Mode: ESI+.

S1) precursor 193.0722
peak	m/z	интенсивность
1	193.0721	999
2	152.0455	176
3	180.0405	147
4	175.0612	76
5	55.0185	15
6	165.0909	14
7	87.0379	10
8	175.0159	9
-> The ion is C8H9N4O2+. (p = 0.99). tR 1.9 min.
Assigned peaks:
- 55.0185 C3H3O+
- 152.0455 C6H6N3O2+
- 175.0612 C8H7N4O+
- 193.0721 C8H9N4O2+ (precursor)

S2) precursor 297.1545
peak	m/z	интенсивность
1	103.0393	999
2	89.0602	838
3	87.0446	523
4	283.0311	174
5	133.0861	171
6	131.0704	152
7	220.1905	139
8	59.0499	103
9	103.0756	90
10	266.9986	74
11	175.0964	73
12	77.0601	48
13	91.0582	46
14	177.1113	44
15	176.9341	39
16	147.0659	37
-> C12H25O8+; most likely C12H24O8 as [M+H]+. No structure assigned. (p = 0.97). tR 2.2 min.
Assigned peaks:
- 59.0499 C3H7O+
- 77.0601 C3H9O2+
- 87.0446 C4H7O2+
- 89.0602 C4H9O2+
- 103.0393 C4H7O3+
- 103.0756 C5H11O2+
- 131.0704 C6H11O3+
- 133.0861 C6H13O3+
- 175.0964 C8H15O4+

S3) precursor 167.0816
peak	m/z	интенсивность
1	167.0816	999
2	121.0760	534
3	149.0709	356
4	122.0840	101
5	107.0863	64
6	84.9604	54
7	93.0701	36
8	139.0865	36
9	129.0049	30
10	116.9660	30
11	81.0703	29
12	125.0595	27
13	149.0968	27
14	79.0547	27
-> C8H11N2O2+; most likely C8H10N2O2 as [M+H]+. No structure assigned. (p = 0.93). tR 2.2 min.
Assigned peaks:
- 79.0547 C6H7+
- 81.0703 C6H9+
- 93.0701 C7H9+
- 121.0760 C7H9N2+
- 122.0840 C7H10N2+•
- 125.0595 C7H9O2+
- 139.0865 C7H11N2O+
- 149.0709 C8H9N2O+
- 167.0816 C8H11N2O2+ (precursor)

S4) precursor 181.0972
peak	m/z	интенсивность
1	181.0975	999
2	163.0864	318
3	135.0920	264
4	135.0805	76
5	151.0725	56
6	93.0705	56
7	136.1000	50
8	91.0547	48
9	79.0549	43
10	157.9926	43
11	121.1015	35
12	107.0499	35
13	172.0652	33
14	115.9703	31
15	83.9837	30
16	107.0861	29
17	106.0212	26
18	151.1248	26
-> The ion is C9H13N2O2+. (p = 1.00). tR 2.6 min.
Assigned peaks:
- 79.0549 C6H7+
- 91.0547 C7H7+
- 93.0705 C7H9+
- 107.0499 C7H7O+
- 107.0861 C8H11+
- 135.0920 C8H11N2+
- 136.1000 C8H12N2+•
- 163.0864 C9H11N2O+
- 181.0975 C9H13N2O2+ (precursor)

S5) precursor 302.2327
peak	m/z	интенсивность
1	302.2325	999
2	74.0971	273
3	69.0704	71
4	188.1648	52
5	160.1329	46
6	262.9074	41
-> The ion is C16H32NO4+. (p = 0.98). tR 2.8 min.
Assigned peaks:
- 69.0704 C5H9+
- 74.0971 C4H12N+
- 160.1329 C8H18NO2+
- 188.1648 C10H22NO2+
- 302.2325 C16H32NO4+ (precursor)

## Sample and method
Source given for the study: environmental samples
Instrument: Q Exactive HF
Preparation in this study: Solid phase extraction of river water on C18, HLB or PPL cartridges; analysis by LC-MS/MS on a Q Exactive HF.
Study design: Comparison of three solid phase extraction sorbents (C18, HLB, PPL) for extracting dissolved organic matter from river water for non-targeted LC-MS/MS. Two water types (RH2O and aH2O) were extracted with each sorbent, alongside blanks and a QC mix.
This injection: extract: C18 solid phase extraction; material: river water dissolved organic matter
Dataset: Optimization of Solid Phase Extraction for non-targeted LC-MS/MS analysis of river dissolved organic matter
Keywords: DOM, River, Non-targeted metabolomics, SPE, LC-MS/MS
